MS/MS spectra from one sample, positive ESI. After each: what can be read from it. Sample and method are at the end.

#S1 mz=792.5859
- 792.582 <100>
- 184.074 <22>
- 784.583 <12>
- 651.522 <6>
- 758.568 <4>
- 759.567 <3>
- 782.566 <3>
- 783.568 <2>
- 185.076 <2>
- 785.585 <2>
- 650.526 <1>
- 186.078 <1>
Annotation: ether phosphatidylcholine; PC O-38:6; C46H82NO7P; [M+H]+. Observed at 6.4 min.
Annotated peaks: 758.568 = C46H79O6P+•; 184.074 = C5H15NO4P+

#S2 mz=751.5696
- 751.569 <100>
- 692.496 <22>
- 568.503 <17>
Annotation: [M+Na]+ of SM 36:2;O2, C41H81N2O6P. Observed at 6.1 min.
Annotated peaks: 751.569 = C41H81N2NaO6P+ precursor; 692.496 = C38H72NNaO6P+ (C3H9N lost)

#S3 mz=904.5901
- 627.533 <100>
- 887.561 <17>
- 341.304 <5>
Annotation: C47H87NO13P+; most likely C47H83O13P as [M+NH4]+. No structure assigned. Class: Glycerophospholipids. Observed at 6.1 min.
Annotated peaks: 887.561 = C47H84O13P+ (NH3 lost); 627.533 = C41H71O4+; 341.304 = C21H41O3+

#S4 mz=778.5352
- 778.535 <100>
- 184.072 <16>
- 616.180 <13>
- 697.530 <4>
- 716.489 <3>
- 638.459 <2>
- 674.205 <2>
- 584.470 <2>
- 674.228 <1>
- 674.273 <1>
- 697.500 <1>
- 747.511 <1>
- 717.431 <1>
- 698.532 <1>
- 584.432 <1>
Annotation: [M+H]+ of PC 36:6, C44H76NO8P (rule-based lipid annotation). Only the total of carbons and double bonds is known. Observed at 5.1 min.
Annotated peaks: 778.535 = C44H77NO8P+ precursor; 697.500 = C43H70O5P+ (CH7NO3 lost); 638.459 = C36H65NO6P+; 184.072 = C9H12O4+•

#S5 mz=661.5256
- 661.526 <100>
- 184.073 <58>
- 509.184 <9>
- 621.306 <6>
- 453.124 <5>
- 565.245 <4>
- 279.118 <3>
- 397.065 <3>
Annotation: Fragments are those of a sphingomyelin. Mass fits SM 31:1;O2, C36H73N2O6P, as [M+H]+. Observed at 4.8 min.
Annotated peaks: 661.526 = C36H74N2O6P+ precursor; 184.073 = C5H15NO4P+

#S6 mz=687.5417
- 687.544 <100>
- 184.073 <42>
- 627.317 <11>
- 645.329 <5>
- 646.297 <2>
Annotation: Fragments are those of a sphingomyelin. Mass fits SM 33:2;O2, C38H75N2O6P, as [M+H]+. Observed at 5.0 min.
Annotated peaks: 687.544 = C38H76N2O6P+ precursor; 184.073 = C5H15NO4P+

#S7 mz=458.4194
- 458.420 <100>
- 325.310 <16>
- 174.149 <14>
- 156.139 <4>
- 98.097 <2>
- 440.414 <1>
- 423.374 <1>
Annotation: C27H56NO4+; most likely C27H55NO4 as [M+H]+. No structure assigned. Class: Fatty Acyls. Observed at 5.3 min.
Annotated peaks: 458.420 = C27H56NO4+ precursor; 440.414 = C27H54NO3+ (H2O lost); 325.310 = C21H41O2+; 174.149 = C9H20NO2+; 156.139 = C9H18NO+; 98.097 = C6H12N+
Structure candidates for C27H55NO4 [M+H]+, most likely first: CCCCCCCCCCCCCCCCCC(=O)OC(C)CN(CC(C)O)CC(C)O (in silico), p=10%; none of these, p=90%

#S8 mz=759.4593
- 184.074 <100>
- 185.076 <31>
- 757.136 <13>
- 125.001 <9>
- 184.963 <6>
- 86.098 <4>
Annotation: No confident match or formula. Observed at 6.3 min.

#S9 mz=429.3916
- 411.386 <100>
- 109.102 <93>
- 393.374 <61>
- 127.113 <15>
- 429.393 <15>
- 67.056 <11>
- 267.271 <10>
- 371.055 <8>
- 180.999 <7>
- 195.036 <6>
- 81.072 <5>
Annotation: C26H53O4+; most likely C26H52O4 as [M+H]+. No structure assigned. Class: Fatty Acyls. Observed at 4.7 min.
Annotated peaks: 429.393 = C26H53O4+ precursor; 411.386 = C26H51O3+ (H2O lost); 393.374 = C26H49O2+ (2 H2O lost); 127.113 = C8H15O+; 109.102 = C8H13+

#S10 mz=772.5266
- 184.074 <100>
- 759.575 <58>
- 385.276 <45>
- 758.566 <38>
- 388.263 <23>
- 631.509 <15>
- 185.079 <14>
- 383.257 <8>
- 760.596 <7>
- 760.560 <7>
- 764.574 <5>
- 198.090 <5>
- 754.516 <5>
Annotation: The ion is C45H75NO7P+. Class: Glycerophospholipids. Observed at 6.3 min.
Annotated peaks: 754.516 = C45H73NO6P+ (H2O lost); 385.276 = C25H37O3+; 198.090 = C6H17NO4P+; 184.074 = C5H15NO4P+

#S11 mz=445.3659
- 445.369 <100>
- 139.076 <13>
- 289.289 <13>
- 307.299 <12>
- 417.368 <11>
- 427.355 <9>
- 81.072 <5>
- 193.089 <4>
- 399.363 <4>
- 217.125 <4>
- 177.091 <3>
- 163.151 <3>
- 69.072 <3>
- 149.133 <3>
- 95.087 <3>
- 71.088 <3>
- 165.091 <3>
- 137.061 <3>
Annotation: The ion is C29H49O3+. Observed at 6.0 min.
Annotated peaks: 445.369 = C29H49O3+ precursor; 427.355 = C29H47O2+ (H2O lost); 399.363 = C28H47O+ (CH2O2 lost); 307.299 = C21H39O+; 289.289 = C21H37+; 177.091 = C11H13O2+; 165.091 = C10H13O2+; 149.133 = C11H17+; 139.076 = C8H11O2+; 137.061 = C8H9O2+
Structure candidates for C29H48O3 [M+H]+, most likely first: CC(=CCC1=C(C)C(=O)C2(C)OC2(C)C1=O)CCCC(C)CCCC(C)CCCC(C)C, p=7%; Cc1c(C)c2c(c(C=O)c1O)CCC(C)(CCCC(C)CCCC(C)CCCC(C)C)O2, p=4%; none of these, p=89%

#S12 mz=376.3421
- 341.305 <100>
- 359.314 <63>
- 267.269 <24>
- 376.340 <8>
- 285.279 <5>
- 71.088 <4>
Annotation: C21H46NO4+; most likely C21H42O4 as [M+NH4]+. No structure assigned. Class: Glycerolipids. Observed at 3.7 min.
Annotated peaks: 376.340 = C21H46NO4+ precursor; 341.305 = C21H41O3+ (H2O + NH3 lost); 285.279 = C18H37O2+ (C3H9NO2 lost); 267.269 = C18H35O+

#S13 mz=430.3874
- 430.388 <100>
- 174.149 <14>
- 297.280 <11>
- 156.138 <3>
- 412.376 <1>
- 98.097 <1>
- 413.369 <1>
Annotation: C25H52NO4+; most likely C25H51NO4 as [M+H]+. No structure assigned. Class: Fatty Acyls. Observed at 4.4 min.
Annotated peaks: 430.388 = C25H52NO4+ precursor; 297.280 = C19H37O2+; 174.149 = C9H20NO2+; 156.138 = C9H18NO+; 98.097 = C6H12N+
Structure candidates for C25H51NO4 [M+H]+, most likely first: CCCCCCCCCCCCCCCC(=O)OC(C)CN(CC(C)O)CC(C)O (in silico), p=17%; none of these, p=83%

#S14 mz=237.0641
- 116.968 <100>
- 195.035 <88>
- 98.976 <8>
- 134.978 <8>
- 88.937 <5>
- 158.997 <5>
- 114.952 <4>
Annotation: No annotation. Observed at 3.7 min.

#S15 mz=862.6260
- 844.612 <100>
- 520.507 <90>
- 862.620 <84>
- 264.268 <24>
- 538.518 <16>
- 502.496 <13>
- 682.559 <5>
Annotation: Best formula C46H87NO13 as [M+H]+; not identified further. Observed at 5.9 min.
Annotated peaks: 862.620 = C46H88NO13+ precursor; 844.612 = C46H86NO12+ (H2O lost); 682.559 = C40H76NO7+; 538.518 = C34H68NO3+; 520.507 = C34H66NO2+; 502.496 = C34H64NO+; 264.268 = C18H34N+

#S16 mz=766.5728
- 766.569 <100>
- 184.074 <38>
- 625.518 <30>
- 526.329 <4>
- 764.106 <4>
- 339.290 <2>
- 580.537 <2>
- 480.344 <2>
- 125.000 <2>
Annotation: Lipid: PC O-36:5 (C44H80NO7P, [M+H]+). Observed at 6.5 min.
Annotated peaks: 766.569 = C44H81NO7P+ precursor; 526.329 = C28H49NO6P+; 480.344 = C24H51NO6P+; 339.290 = C21H39O3+; 184.074 = C5H15NO4P+; 125.000 = C2H6O4P+

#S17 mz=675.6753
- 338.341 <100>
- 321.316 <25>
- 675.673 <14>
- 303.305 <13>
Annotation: The ion is C44H87N2O2+. Observed at 4.5 min.
Annotated peaks: 675.673 = C44H87N2O2+ precursor; 338.341 = C22H44NO+; 321.316 = C22H41O+; 303.305 = C22H39+

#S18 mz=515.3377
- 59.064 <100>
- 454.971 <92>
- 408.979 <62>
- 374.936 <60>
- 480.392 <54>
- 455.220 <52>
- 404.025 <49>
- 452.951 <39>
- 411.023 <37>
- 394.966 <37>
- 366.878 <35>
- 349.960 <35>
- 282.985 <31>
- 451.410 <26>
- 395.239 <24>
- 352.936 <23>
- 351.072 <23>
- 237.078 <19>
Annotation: Unassigned. Observed at 3.9 min.

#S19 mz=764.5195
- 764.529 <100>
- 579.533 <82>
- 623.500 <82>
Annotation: Lipid: PE 38:6 (C43H74NO8P, [M+H]+). Observed at 6.4 min.
Annotated peaks: 764.529 = C43H75NO8P+ precursor; 579.533 = C37H71O4+

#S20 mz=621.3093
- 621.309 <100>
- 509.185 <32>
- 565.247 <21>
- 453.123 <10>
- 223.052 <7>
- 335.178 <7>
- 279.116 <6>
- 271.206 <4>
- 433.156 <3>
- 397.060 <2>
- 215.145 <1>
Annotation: C33H51O7P2+; most likely C33H50O7P2 as [M+H]+. No structure assigned. Class: Benzene and substituted derivatives. Observed at 4.9 min.
Annotated peaks: 621.309 = C33H51O7P2+ precursor; 565.247 = C29H43O7P2+ (C4H8 lost); 509.185 = C25H35O7P2+; 453.123 = C21H27O7P2+; 433.156 = C19H31O7P2+; 397.060 = C17H19O7P2+; 271.206 = C19H27O+; 223.052 = C11H12O3P+
Structure candidates for C33H50O7P2 [M+H]+, most likely first: CC(C)(C)c1ccc(OP2OCC3(CO2)COP(=O)(Oc2ccc(C(C)(C)C)cc2C(C)(C)C)OC3)c(C(C)(C)C)c1, p=30%; CC(C)(C)c1ccc(OP2(=O)OCC3(CO2)COP(=O)(c2ccc(C(C)(C)C)cc2C(C)(C)C)OC3)c(C(C)(C)C)c1 (in silico), p=4%; none of these, p=66%

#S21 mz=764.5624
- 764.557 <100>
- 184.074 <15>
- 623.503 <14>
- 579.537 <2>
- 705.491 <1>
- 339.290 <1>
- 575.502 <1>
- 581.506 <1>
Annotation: Unknown. Observed at 6.2 min.

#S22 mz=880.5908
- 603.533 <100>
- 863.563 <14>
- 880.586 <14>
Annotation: C45H87NO13P+; most likely C45H83O13P as [M+NH4]+. No structure assigned. Class: Glycerophospholipids. Observed at 6.1 min.
Annotated peaks: 880.586 = C45H87NO13P+ precursor; 863.563 = C45H84O13P+ (NH3 lost); 603.533 = C39H71O4+

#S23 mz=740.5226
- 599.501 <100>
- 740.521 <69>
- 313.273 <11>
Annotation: The ion is C41H75NO8P+. Class: Glycerophospholipids. Observed at 6.4 min.
Annotated peaks: 740.521 = C41H75NO8P+ precursor; 599.501 = C39H67O4+; 313.273 = C19H37O3+

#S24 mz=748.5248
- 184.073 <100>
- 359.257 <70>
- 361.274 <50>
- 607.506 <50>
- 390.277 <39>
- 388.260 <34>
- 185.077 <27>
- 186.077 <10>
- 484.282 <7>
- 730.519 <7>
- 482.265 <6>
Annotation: The ion is C43H75NO7P+. Class: Glycerophospholipids. Observed at 6.4 min.
Annotated peaks: 730.519 = C43H73NO6P+ (H2O lost); 484.282 = C25H43NO6P+; 482.265 = C25H41NO6P+; 390.277 = C20H41NO4P+; 388.260 = C20H39NO4P+; 361.274 = C23H37O3+; 359.257 = C23H35O3+; 184.073 = C5H15NO4P+

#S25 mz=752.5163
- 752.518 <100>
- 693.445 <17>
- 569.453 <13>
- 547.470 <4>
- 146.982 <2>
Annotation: C40H76NNaO8P+; most likely C40H76NO8P as [M+Na]+. No structure assigned. Class: Glycerophospholipids. Observed at 5.6 min.
Annotated peaks: 752.518 = C40H76NNaO8P+ precursor; 693.445 = C37H67NaO8P+ (C3H9N lost); 146.982 = C2H5NaO4P+

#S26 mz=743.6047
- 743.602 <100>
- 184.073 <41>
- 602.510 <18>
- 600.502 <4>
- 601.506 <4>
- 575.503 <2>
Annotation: SM 37:2;O2, C42H83N2O6P, [M+H]+; sphingomyelin by its class-specific fragments. Only the total of carbons and double bonds is known. Observed at 6.4 min.
Annotated peaks: 743.602 = C42H84N2O6P+ precursor; 601.506 = C34H70N2O4P+; 184.073 = C5H15NO4P+

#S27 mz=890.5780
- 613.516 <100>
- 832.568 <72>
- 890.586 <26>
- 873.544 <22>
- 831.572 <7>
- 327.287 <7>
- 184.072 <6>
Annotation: The ion is C46H85NO13P+. Class: Glycerophospholipids. Observed at 5.8 min.
Annotated peaks: 890.586 = C46H85NO13P+ precursor; 832.568 = C44H83NO11P+ (C2H2O2 lost)

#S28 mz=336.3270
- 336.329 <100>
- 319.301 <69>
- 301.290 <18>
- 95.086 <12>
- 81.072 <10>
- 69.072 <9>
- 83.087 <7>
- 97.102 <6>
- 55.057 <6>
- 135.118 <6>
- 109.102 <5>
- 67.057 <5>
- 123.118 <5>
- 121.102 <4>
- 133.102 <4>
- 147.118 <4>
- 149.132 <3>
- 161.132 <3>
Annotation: The ion is C22H42NO+. Observed at 3.8 min.
Annotated peaks: 336.329 = C22H42NO+ precursor; 319.301 = C22H39O+ (NH3 lost); 301.290 = C22H37+ (H2O + NH3 lost); 161.132 = C12H17+; 149.132 = C11H17+; 147.118 = C11H15+; 135.118 = C10H15+; 133.102 = C10H13+; 123.118 = C9H15+; 121.102 = C9H13+; 109.102 = C8H13+; 97.102 = C7H13+; 95.086 = C7H11+; 83.087 = C6H11+

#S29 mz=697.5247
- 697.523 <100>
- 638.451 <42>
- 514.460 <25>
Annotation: [M+Na]+ of SM 32:1;O2, C37H75N2O6P. Observed at 5.1 min.
Annotated peaks: 697.523 = C37H75N2NaO6P+ precursor; 638.451 = C34H66NNaO6P+ (C3H9N lost)

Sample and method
Run type: pooled QC
Method: positive ion mode
Dataset: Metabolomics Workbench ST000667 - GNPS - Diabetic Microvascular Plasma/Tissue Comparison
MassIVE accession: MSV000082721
